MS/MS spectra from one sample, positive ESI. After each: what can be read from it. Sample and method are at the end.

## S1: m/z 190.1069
84.0811 = 14 (C5H10N+); 86.0968 = 76 (C5H12N+); 87.1001 = 12; 88.0396 = 13 (C3H6NO2+); 105.9632 = 6; 126.0551 = 11 (C6H8NO2+ (loss of C2H8O2)); 130.0862 = 5 (C6H12NO2+ (loss of C2H4O2)); 139.0187 = 11; 139.9824 = 9; 144.1017 = 100 (C7H14NO2+ (loss of CH2O2)); 144.1381 = 6; 149.0231 = 37; 149.9402 = 12; 166.9427 = 12; 166.9869 = 14; 167.0554 = 42; 167.9767 = 16; 190.1078 = 8 (precursor)
ID: Composition C8H16NO4+; not identified further. Likely class: Carboxylic acids and derivatives. Observed at 308 s.

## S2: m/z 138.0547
56.9655 = 14; 67.0549 = 8 (C5H7+ (loss of C2HNO2)); 81.0704 = 11; 82.0656 = 8 (C5H8N+ (loss of C2O2)); 93.0701 = 10; 94.0657 = 9 (C6H8N+ (loss of CO2)); 95.0496 = 8 (C6H7O+ (loss of HNCO)); 95.0857 = 10; 96.0446 = 17 (C5H6NO+ (loss of C2H2O)); 97.0651 = 8; 109.0654 = 6; 110.0602 = 78 (C6H8NO+ (loss of CO)); 111.0443 = 8 (C6H7O2+ (loss of HCN)); 114.9707 = 10; 120.0444 = 25 (C7H6NO+ (loss of H2O)); 121.0287 = 8 (C7H5O2+ (loss of NH3)); 121.0649 = 11; 138.0553 = 100 (precursor)
ID: Composition C7H8NO2+; not identified further. Observed at 367 s.

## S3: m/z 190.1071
60.0451 = 5 (C2H6NO+); 84.0812 = 25 (C5H10N+); 85.0652 = 23 (C5H9O+); 102.0916 = 47 (C5H12NO+ (loss of C3H4O3)); 144.1017 = 100 (C7H14NO2+ (loss of CH2O2)); 148.0966 = 22 (C6H14NO3+ (loss of C2H2O)); 190.1072 = 7 (precursor)
ID: Composition C8H16NO4+; not identified further. Observed at 333 s.

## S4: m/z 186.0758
60.0451 = 5 (C2H6NO+); 84.0448 = 29 (C4H6NO+); 85.0288 = 4 (C4H5O2+); 96.0448 = 4 (C5H6NO+ (loss of C3H6O3)); 98.0604 = 8 (C5H8NO+ (loss of C3H4O3)); 98.0968 = 5 (C6H12N+ (loss of C2O4)); 114.0551 = 5 (C5H8NO2+ (loss of C3H4O2)); 126.0549 = 100 (C6H8NO2+ (loss of C2H4O2)); 138.0549 = 8 (C7H8NO2+ (loss of CH4O2)); 140.0702 = 5 (C7H10NO2+ (loss of CH2O2)); 144.0655 = 23 (C6H10NO3+ (loss of C2H2O)); 168.0653 = 9 (C8H10NO3+ (loss of H2O)); 181.9510 = 5; 186.0758 = 26 (precursor)
ID: Composition C8H12NO4+; not identified further. Observed at 432 s.
Chance of each structure: CC(=O)NC1C2OCC(O2)C(O)C1O as [M+H-H2O]+, p=0.06 | N-acetylglucosamine, CC(=O)NC1C(O)OC(CO)C(O)C1O as [M+H-2H2O]+, p=0.05 | CC(=O)NC1=CC(O)C(CO)OC1O as [M+H-H2O]+, p=0.03 | other, p=0.86

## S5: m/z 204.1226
60.0451 = 34 (C2H6NO+); 69.0704 = 24 (C5H9+); 84.0448 = 28 (C4H6NO+); 84.0812 = 11 (C5H10N+); 86.0968 = 24 (C5H12N+); 100.0396 = 76 (C4H6NO2+); 118.0499 = 13 (C4H8NO3+ (loss of C5H10O)); 126.0549 = 81 (C6H8NO2+ (loss of C3H10O2)); 130.0499 = 18 (C5H8NO3+ (loss of C4H10O)); 138.0547 = 44 (C7H8NO2+ (loss of C2H10O2)); 144.0653 = 33 (C6H10NO3+ (loss of C3H8O)); 149.0231 = 19; 158.1179 = 13 (C8H16NO2+ (loss of CH2O2)); 162.0760 = 9 (C6H12NO4+ (loss of C3H6)); 168.1017 = 20 (C9H14NO2+ (loss of 2 H2O)); 186.0766 = 14; 186.1122 = 100 (C9H16NO3+ (loss of H2O)); 204.1222 = 19 (precursor)
ID: Composition C9H18NO4+; not identified further. Likely class: Fatty Acyls. Observed at 379 s.

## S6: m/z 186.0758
55.9351 = 5; 84.0448 = 32 (C4H6NO+); 85.0288 = 5 (C4H5O2+); 96.0447 = 5 (C5H6NO+ (loss of C3H6O3)); 98.0603 = 7 (C5H8NO+ (loss of C3H4O3)); 112.0760 = 6 (C6H10NO+ (loss of C2H2O3)); 114.0552 = 5 (C5H8NO2+ (loss of C3H4O2)); 123.9453 = 6; 124.0393 = 5 (C6H6NO2+ (loss of C2H6O2)); 126.0549 = 100 (C6H8NO2+ (loss of C2H4O2)); 138.0548 = 12 (C7H8NO2+ (loss of CH4O2)); 140.0704 = 60 (C7H10NO2+ (loss of CH2O2)); 144.0653 = 22 (C6H10NO3+ (loss of C2H2O)); 146.9611 = 5; 163.9400 = 5; 168.0659 = 12 (C8H10NO3+ (loss of H2O)); 181.9506 = 12; 186.0760 = 38 (precursor)
ID: Composition C8H12NO4+; not identified further. Observed at 302 s.

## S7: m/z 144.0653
69.0341 = 8 (C4H5O+ (loss of C2H5NO2)); 70.0657 = 20 (C4H8N+ (loss of C2H2O3)); 71.0497 = 18 (C4H7O+ (loss of C2H3NO2)); 84.0448 = 10 (C4H6NO+ (loss of C2H4O2)); 84.0811 = 39; 84.9601 = 20; 85.0288 = 8 (C4H5O2+ (loss of C2H5NO)); 85.0651 = 52 (C5H9O+ (loss of CHNO2)); 98.0603 = 100 (C5H8NO+ (loss of CH2O2)); 98.0966 = 18; 99.0443 = 73 (C5H7O2+ (loss of CH3NO)); 102.0915 = 47; 120.0236 = 17; 121.0270 = 8; 121.9663 = 12; 126.0549 = 14 (C6H8NO2+ (loss of H2O)); 127.0389 = 20 (C6H7O3+ (loss of NH3)); 144.0652 = 73 (precursor)
ID: Composition C6H10NO3+; not identified further. Observed at 335 s.

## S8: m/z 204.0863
56.0502 = 33 (C3H6N+); 60.0451 = 41 (C2H6NO+); 61.0113 = 9; 84.0448 = 38 (C4H6NO+); 101.0237 = 9 (C4H5O3+); 104.0530 = 19; 126.0549 = 100 (C6H8NO2+ (loss of C2H6O3)); 138.0548 = 38 (C7H8NO2+ (loss of CH6O3)); 139.9821 = 12; 144.0654 = 28 (C6H10NO3+ (loss of C2H4O2)); 146.0597 = 13; 149.0233 = 20; 162.0760 = 13 (C6H12NO4+ (loss of C2H2O)); 168.0658 = 10 (C8H10NO3+ (loss of 2 H2O)); 186.0760 = 14 (C8H12NO4+ (loss of H2O)); 186.0913 = 8; 188.0703 = 27; 204.0863 = 14 (precursor)
ID: Composition C8H14NO5+; not identified further. Likely class: Organooxygen compounds. Observed at 432 s.

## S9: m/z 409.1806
72.0814 = 5 (C4H10N+); 85.0288 = 5 (C4H5O2+); 86.0968 = 32 (C5H12N+); 97.0285 = 6 (C5H5O2+); 110.0712 = 5; 164.1068 = 16 (C10H14NO+); 212.0546 = 5 (C9H10NO5+); 212.1274 = 13 (C11H18NO3+); 229.1183 = 15 (C10H17N2O4+); 230.1385 = 15 (C11H20NO4+); 307.1280 = 12 (C15H19N2O5+); 325.1387 = 100 (C15H21N2O6+ (loss of CH8O4)); 337.1396 = 5 (C16H21N2O6+ (loss of H8O4)); 355.1493 = 18 (C16H23N2O7+ (loss of 3 H2O)); 373.1587 = 25
ID: Ion C16H29N2O10+, likely [M+H]+ of C16H28N2O10; structure open. Likely class: Carboxylic acids and derivatives. Observed at 311 s.
Chance of each structure for C16H28N2O10 [M+H]+: N-(1-deoxyfructos-1-yl)-isoleucyl-aspartate, CCC(C)C(NCC1(O)OCC(O)C(O)C1O)C(=O)NC(CC(=O)O)C(=O)O, p=0.23 | CC(C)CC(NCC(=O)C(O)C(O)C(O)CO)C(=O)NC(CC(=O)O)C(=O)O (in silico), p=0.04 | other, p=0.73

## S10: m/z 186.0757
60.0451 = 6 (C2H6NO+); 70.0657 = 6 (C4H8N+); 84.0448 = 30 (C4H6NO+); 84.0812 = 8 (C5H10N+); 85.0289 = 5 (C4H5O2+); 86.0968 = 6 (C5H12N+ (loss of C3O4)); 97.0651 = 5 (C6H9O+ (loss of C2H3NO3)); 98.0602 = 9 (C5H8NO+ (loss of C3H4O3)); 114.0551 = 5 (C5H8NO2+ (loss of C3H4O2)); 123.9456 = 5; 126.0549 = 100 (C6H8NO2+ (loss of C2H4O2)); 138.0547 = 11 (C7H8NO2+ (loss of CH4O2)); 140.0704 = 11 (C7H10NO2+ (loss of CH2O2)); 144.0653 = 24 (C6H10NO3+ (loss of C2H2O)); 150.0549 = 5 (C8H8NO2+ (loss of 2 H2O)); 168.0654 = 26 (C8H10NO3+ (loss of H2O)); 181.9507 = 8; 186.0760 = 26 (precursor)
ID: Composition C8H12NO4+; not identified further. Observed at 355 s.

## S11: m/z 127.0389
53.0393 = 4 (C4H5+ (loss of C2H2O3)); 55.0186 = 4 (C3H3O+ (loss of C3H4O2)); 57.0343 = 3 (C3H5O+ (loss of C3H2O2)); 67.0549 = 3; 71.0497 = 10 (C4H7O+ (loss of C2O2)); 81.0339 = 19 (C5H5O+ (loss of CH2O2)); 81.0703 = 11; 82.0656 = 13; 84.0448 = 19; 84.0813 = 3; 85.0288 = 11 (C4H5O2+ (loss of C2H2O)); 99.0443 = 7 (C5H7O2+ (loss of CO)); 100.0756 = 3; 108.0445 = 18; 109.0286 = 49 (C6H5O2+ (loss of H2O)); 109.1011 = 4; 110.0238 = 24; 127.0391 = 100 (precursor)
ID: Composition C6H7O3+; not identified further. Observed at 327 s.

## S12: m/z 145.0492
57.0342 = 6 (C3H5O+ (loss of C3H4O3)); 71.0497 = 25 (C4H7O+ (loss of C2H2O3)); 81.0339 = 8 (C5H5O+ (loss of CH2O2 + H2O)); 85.0287 = 9 (C4H5O2+ (loss of C2H4O2)); 90.0553 = 6; 98.0603 = 5; 98.0969 = 5; 99.0443 = 100 (C5H7O2+ (loss of CH2O2)); 118.0651 = 10; 121.9661 = 13; 127.0389 = 31 (C6H7O3+ (loss of H2O)); 145.0493 = 27 (precursor)
ID: Composition C6H9O4+; not identified further. Observed at 340 s.

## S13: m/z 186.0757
60.0451 = 4 (C2H6NO+); 83.0494 = 5 (C5H7O+); 84.0448 = 27 (C4H6NO+); 85.0288 = 4 (C4H5O2+); 96.0445 = 5 (C5H6NO+ (loss of C3H6O3)); 98.0602 = 7 (C5H8NO+ (loss of C3H4O3)); 114.0548 = 5 (C5H8NO2+ (loss of C3H4O2)); 124.0392 = 4 (C6H6NO2+ (loss of C2H6O2)); 126.0549 = 100 (C6H8NO2+ (loss of C2H4O2)); 127.0391 = 5 (C6H7O3+ (loss of C2H5NO)); 138.0547 = 15 (C7H8NO2+ (loss of CH4O2)); 140.0704 = 9 (C7H10NO2+ (loss of CH2O2)); 144.0653 = 27 (C6H10NO3+ (loss of C2H2O)); 168.0653 = 16 (C8H10NO3+ (loss of H2O)); 181.9507 = 6; 186.0759 = 26 (precursor)
ID: Composition C8H12NO4+; not identified further. Observed at 390 s.

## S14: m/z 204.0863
60.0451 = 51 (C2H6NO+); 84.0448 = 36 (C4H6NO+); 85.0287 = 11 (C4H5O2+); 86.0968 = 24 (C5H12N+); 98.0603 = 12 (C5H8NO+); 102.0551 = 10 (C4H8NO2+); 126.0549 = 100 (C6H8NO2+ (loss of C2H6O3)); 138.0548 = 54 (C7H8NO2+ (loss of CH6O3)); 143.1176 = 17; 144.0653 = 42 (C6H10NO3+ (loss of C2H4O2)); 144.1017 = 31; 149.0232 = 19; 158.1173 = 72; 162.0757 = 12 (C6H12NO4+ (loss of C2H2O)); 168.0652 = 16 (C8H10NO3+ (loss of 2 H2O)); 181.9509 = 11; 186.0756 = 15 (C8H12NO4+ (loss of H2O)); 204.0862 = 15 (precursor)
ID: Composition C8H14NO5+; not identified further. Likely class: Organooxygen compounds. Observed at 306 s.

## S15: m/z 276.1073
60.0450 = 24 (C2H6NO+); 70.0656 = 17 (C4H8N+); 72.0812 = 17 (C4H10N+); 84.0811 = 57 (C5H10N+); 86.0968 = 100 (C5H12N+); 99.0554 = 12; 116.0706 = 13 (C5H10NO2+); 117.0659 = 37; 126.0549 = 21 (C6H8NO2+); 130.0861 = 43 (C6H12NO2+); 132.1017 = 59 (C6H14NO2+); 138.0547 = 86 (C7H8NO2+); 144.0654 = 20 (C6H10NO3+); 145.0605 = 32; 147.0547 = 14; 168.0654 = 12 (C8H10NO3+); 189.1233 = 30; 230.1383 = 11
ID: Composition C11H18NO7+; not identified further. Likely class: Organooxygen compounds. Observed at 380 s.
Chance of each structure: N-Acetylmuramic Acid, CC(=O)NC1C(O)OC(CO)C(O)C1OC(C)C(=O)O as [M+H-H2O]+, p=0.34 | CC(O)=NC1C2OCC(O2)C(O)C1OC(C)C(=O)O as [M+H]+, p=0.28 | C=CC(=O)N(C(C)=O)C1C(O)OC(CO)C(O)C1O as [M+H]+, p=0.08 | other, p=0.30

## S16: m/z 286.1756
70.0657 = 100 (C4H8N+); 86.0968 = 7 (C5H12N+); 116.0707 = 9 (C5H10NO2+); 127.0865 = 39 (C6H11N2O+); 143.1177 = 5 (C7H15N2O+); 155.0812 = 32 (C7H11N2O2+); 229.1542 = 8 (C11H21N2O3+ (loss of C2H3NO)); 286.1761 = 8 (precursor)
ID: Ion C13H24N3O4+, likely [M+H]+ of C13H23N3O4; structure open. Observed at 419 s.
Chance of each structure for C13H23N3O4 [M+H]+: Gly-Pro-Ile, CCC(C)C(NC(=O)C1CCCN1C(=O)CN)C(=O)O, p=0.16 | Gly-Pro-Leu, CC(C)CC(NC(=O)C1CCCN1C(=O)CN)C(=O)O, p=0.10 | other, p=0.74

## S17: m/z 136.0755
79.0546 = 6 (C6H7+ (loss of C2H3NO)); 81.0703 = 5 (C6H9+ (loss of C2HNO)); 91.0546 = 100 (C7H7+ (loss of CH3NO)); 93.0703 = 10 (C7H9+ (loss of HNCO)); 109.0650 = 8 (C7H9O+ (loss of HCN)); 118.0653 = 17 (C8H8N+ (loss of H2O)); 119.0491 = 22 (C8H7O+ (loss of NH3)); 136.0756 = 87 (precursor)
ID: Composition C8H10NO+; not identified further. Observed at 368 s.

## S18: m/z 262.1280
84.0811 = 8 (C5H10N+); 88.0396 = 19 (C3H6NO2+); 96.0811 = 7 (C6H10N+); 97.0763 = 7; 98.0967 = 11 (C6H12N+); 125.1073 = 8; 130.0860 = 4 (C6H12NO2+); 144.1017 = 15 (C7H14NO2+); 216.1227 = 100 (C10H18NO4+ (loss of CH2O2))
ID: Ion C11H20NO6+, likely [M+H]+ of C11H19NO6; structure open. Likely class: Carboxylic acids and derivatives. Observed at 374 s.

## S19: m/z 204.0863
60.0451 = 36 (C2H6NO+); 84.0448 = 34 (C4H6NO+); 84.0812 = 5 (C5H10N+); 96.0445 = 10 (C5H6NO+); 98.0602 = 10 (C5H8NO+); 126.0549 = 100 (C6H8NO2+ (loss of C2H6O3)); 138.0548 = 50 (C7H8NO2+ (loss of CH6O3)); 144.0653 = 40 (C6H10NO3+ (loss of C2H4O2)); 149.0230 = 14; 153.0336 = 21; 158.1174 = 7; 162.0758 = 8 (C6H12NO4+ (loss of C2H2O)); 163.0179 = 7; 168.0652 = 11 (C8H10NO3+ (loss of 2 H2O)); 181.0283 = 39; 186.0338 = 7; 186.0756 = 16 (C8H12NO4+ (loss of H2O)); 204.0862 = 11 (precursor)
ID: Composition C8H14NO5+; not identified further. Likely class: Organooxygen compounds. Observed at 330 s.

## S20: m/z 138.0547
56.9655 = 5; 67.0549 = 5 (C5H7+ (loss of C2HNO2)); 69.0341 = 16 (C4H5O+ (loss of C3H3NO)); 81.0702 = 7; 82.0656 = 9 (C5H8N+ (loss of C2O2)); 93.0702 = 7; 95.0495 = 5 (C6H7O+ (loss of HNCO)); 95.0859 = 6; 96.0447 = 53 (C5H6NO+ (loss of C2H2O)); 97.0288 = 7 (C5H5O2+ (loss of C2H3N)); 97.0653 = 5; 110.0602 = 45 (C6H8NO+ (loss of CO)); 111.0441 = 4 (C6H7O2+ (loss of HCN)); 114.9712 = 5; 120.0444 = 9 (C7H6NO+ (loss of H2O)); 121.0288 = 5 (C7H5O2+ (loss of NH3)); 121.0649 = 5; 138.0550 = 100 (precursor)
ID: Composition C7H8NO2+; not identified further. Observed at 335 s.

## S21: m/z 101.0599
55.0550 = 100 (C4H7+ (loss of CH2O2)); 56.0502 = 14; 56.9655 = 9; 57.0342 = 5 (C3H5O+ (loss of C2H4O)); 59.0499 = 35 (C3H7O+ (loss of C2H2O)); 60.0451 = 88; 73.0290 = 5 (C3H5O2+ (loss of C2H4)); 74.0606 = 4; 74.0969 = 4; 79.0183 = 4; 83.0496 = 35 (C5H7O+ (loss of H2O)); 85.0288 = 15 (C4H5O2+ (loss of CH4)); 88.0234 = 5; 89.0023 = 6; 98.0075 = 11; 101.0600 = 51 (precursor)
ID: Composition C5H9O2+; not identified further. Observed at 316 s.

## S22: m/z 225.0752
84.0812 = 22; 86.0968 = 12; 93.0702 = 7 (C7H9+); 95.0494 = 5 (C6H7O+); 121.0648 = 9 (C8H9O+); 123.0440 = 33 (C7H7O2+); 137.0598 = 4 (C8H9O2+ (loss of C3H4O3)); 149.0594 = 9 (C9H9O2+ (loss of C2H4O3)); 151.0387 = 6 (C8H7O3+ (loss of C3H6O2)); 155.0700 = 53 (C8H11O3+ (loss of C3H2O2)); 165.0543 = 13 (C9H9O3+ (loss of C2H4O2)); 179.0698 = 5 (C10H11O3+ (loss of CH2O2)); 183.0650 = 100 (C9H11O4+ (loss of C2H2O)); 197.1281 = 5; 225.0751 = 16 (precursor)
ID: C11H13O5+ fits the precursor and fragments; [M+H]+ of C11H12O5. Structure not assigned. Observed at 412 s.

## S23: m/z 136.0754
67.0546 = 5 (C5H7+ (loss of C3H3NO)); 79.0547 = 6 (C6H7+ (loss of C2H3NO)); 81.0703 = 8 (C6H9+ (loss of C2HNO)); 91.0545 = 100 (C7H7+ (loss of CH3NO)); 93.0702 = 17 (C7H9+ (loss of HNCO)); 94.0655 = 5 (C6H8N+ (loss of C2H2O)); 95.0858 = 4; 107.0857 = 8; 108.0809 = 5 (C7H10N+ (loss of CO)); 109.0651 = 11 (C7H9O+ (loss of HCN)); 118.0651 = 21 (C8H8N+ (loss of H2O)); 119.0491 = 14 (C8H7O+ (loss of NH3)); 136.0755 = 93 (precursor)
ID: Composition C8H10NO+; not identified further. Observed at 394 s.

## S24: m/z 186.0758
60.0451 = 5 (C2H6NO+); 84.0448 = 34 (C4H6NO+); 84.0811 = 5 (C5H10N+); 85.0289 = 5 (C4H5O2+); 96.0449 = 5 (C5H6NO+ (loss of C3H6O3)); 98.0603 = 10 (C5H8NO+ (loss of C3H4O3)); 123.9450 = 5; 124.0393 = 5 (C6H6NO2+ (loss of C2H6O2)); 126.0549 = 100 (C6H8NO2+ (loss of C2H4O2)); 138.0549 = 14 (C7H8NO2+ (loss of CH4O2)); 140.0706 = 7 (C7H10NO2+ (loss of CH2O2)); 144.0653 = 26 (C6H10NO3+ (loss of C2H2O)); 153.0335 = 20; 163.0174 = 5; 168.0652 = 11 (C8H10NO3+ (loss of H2O)); 181.0285 = 28; 181.9506 = 8; 186.0761 = 28 (precursor)
ID: Composition C8H12NO4+; not identified further. Possibly an in-source product of S19. Observed at 328 s.

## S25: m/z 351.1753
86.0968 = 43 (C5H12N+); 110.0714 = 7; 136.0756 = 18 (C8H10NO+); 154.0497 = 17 (C7H8NO3+); 164.1068 = 17 (C10H14NO+); 189.1232 = 23 (C8H17N2O3+); 190.0496 = 8 (C10H8NO3+); 194.1168 = 4 (C11H16NO2+); 202.0707 = 6 (C8H12NO5+); 212.1274 = 8 (C11H18NO3+); 220.0813 = 8 (C8H14NO6+); 230.1385 = 21 (C11H20NO4+); 267.1335 = 100 (C13H19N2O4+ (loss of CH8O4)); 279.1330 = 5 (C14H19N2O4+ (loss of H8O4)); 297.1441 = 28 (C14H21N2O5+ (loss of 3 H2O)); 315.1544 = 34 (C14H23N2O6+ (loss of 2 H2O)); 333.1662 = 10 (C14H25N2O7+ (loss of H2O))
ID: Ion C14H27N2O8+, likely [M+H]+ of C14H26N2O8; structure open. Likely class: Carboxylic acids and derivatives. Observed at 328 s.
Chance of each structure for C14H26N2O8 [M+H]+: CC(C)CC(NCC(=O)C(O)C(O)C(O)CO)C(=O)NCC(=O)O (in silico), p=0.10 | CC(C)CC(NC(C=O)C(O)C(O)C(O)CO)C(=O)NCC(=O)O (in silico), p=0.03 | other, p=0.87

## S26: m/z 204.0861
60.0451 = 42 (C2H6NO+); 84.0448 = 33 (C4H6NO+); 86.0969 = 8 (C5H12N+); 96.0447 = 8 (C5H6NO+); 97.0286 = 7 (C5H5O2+); 98.0602 = 10 (C5H8NO+); 100.0761 = 7 (C5H10NO+); 126.0549 = 100 (C6H8NO2+ (loss of C2H6O3)); 138.0547 = 50 (C7H8NO2+ (loss of CH6O3)); 140.1068 = 30; 144.0653 = 45 (C6H10NO3+ (loss of C2H4O2)); 149.0231 = 17; 158.1173 = 73; 162.0758 = 10 (C6H12NO4+ (loss of C2H2O)); 168.0654 = 24 (C8H10NO3+ (loss of 2 H2O)); 186.0762 = 17 (C8H12NO4+ (loss of H2O)); 186.1123 = 10; 204.0859 = 14 (precursor)
ID: Composition C8H14NO5+; not identified further. Likely class: Organooxygen compounds. Observed at 354 s.

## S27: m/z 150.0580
56.0502 = 53 (C3H6N+ (loss of C2H6O2S)); 61.0113 = 16 (C2H5S+ (loss of C3H7NO2)); 74.0606 = 4 (C3H8NO+ (loss of C2H4OS)); 87.0266 = 5 (C4H7S+ (loss of CH5NO2)); 102.0552 = 23 (C4H8NO2+ (loss of CH4S)); 104.0530 = 100 (C4H10NS+ (loss of CH2O2)); 133.0316 = 63 (C5H9O2S+ (loss of NH3)); 150.0573 = 17 (precursor)
ID: [M+H]+, C5H11NO2S, CSCCC(N)C(=O)O, Methionine [level 2] No standard was run, so an isomer is possible. Class: Organic acids and derivatives > Carboxylic acids and derivatives. Observed at 430 s.

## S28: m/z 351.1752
86.0967 = 7 (C5H12N+); 132.1018 = 5 (C6H14NO2+); 140.0703 = 8 (C7H10NO2+); 143.1177 = 12 (C7H15N2O+); 189.1231 = 10 (C8H17N2O3+); 215.1383 = 5 (C10H19N2O3+); 221.1280 = 24 (C12H17N2O2+); 267.1334 = 100 (C13H19N2O4+ (loss of CH8O4)); 268.1367 = 4; 297.1437 = 12 (C14H21N2O5+ (loss of 3 H2O)); 315.1543 = 16 (C14H23N2O6+ (loss of 2 H2O))
ID: Ion C14H27N2O8+, likely [M+H]+ of C14H26N2O8; structure open. Likely class: Carboxylic acids and derivatives. Observed at 361 s.

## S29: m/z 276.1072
98.0603 = 7 (C5H8NO+); 126.0549 = 21 (C6H8NO2+); 138.0547 = 100 (C7H8NO2+); 144.0653 = 24 (C6H10NO3+); 168.0652 = 17 (C8H10NO3+); 186.0759 = 8 (C8H12NO4+ (loss of C3H6O3))
ID: Composition C11H18NO7+; not identified further. Likely class: Organooxygen compounds. Observed at 347 s.

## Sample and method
Source: Mus musculus
Study design: Study of the effect of hyperoside (hyperin) on lipid metabolism in high-fat diet fed mice, using a multi-omics strategy including metabolomics, transcriptomics and gut flora analysis.
Treatment: high-fat diet
Title: The effect of Hyperoside in High-fat Fed mus on Metabolism
Tags: hyperin, intestinal flora, transcriptomics, metabolomics
Accession: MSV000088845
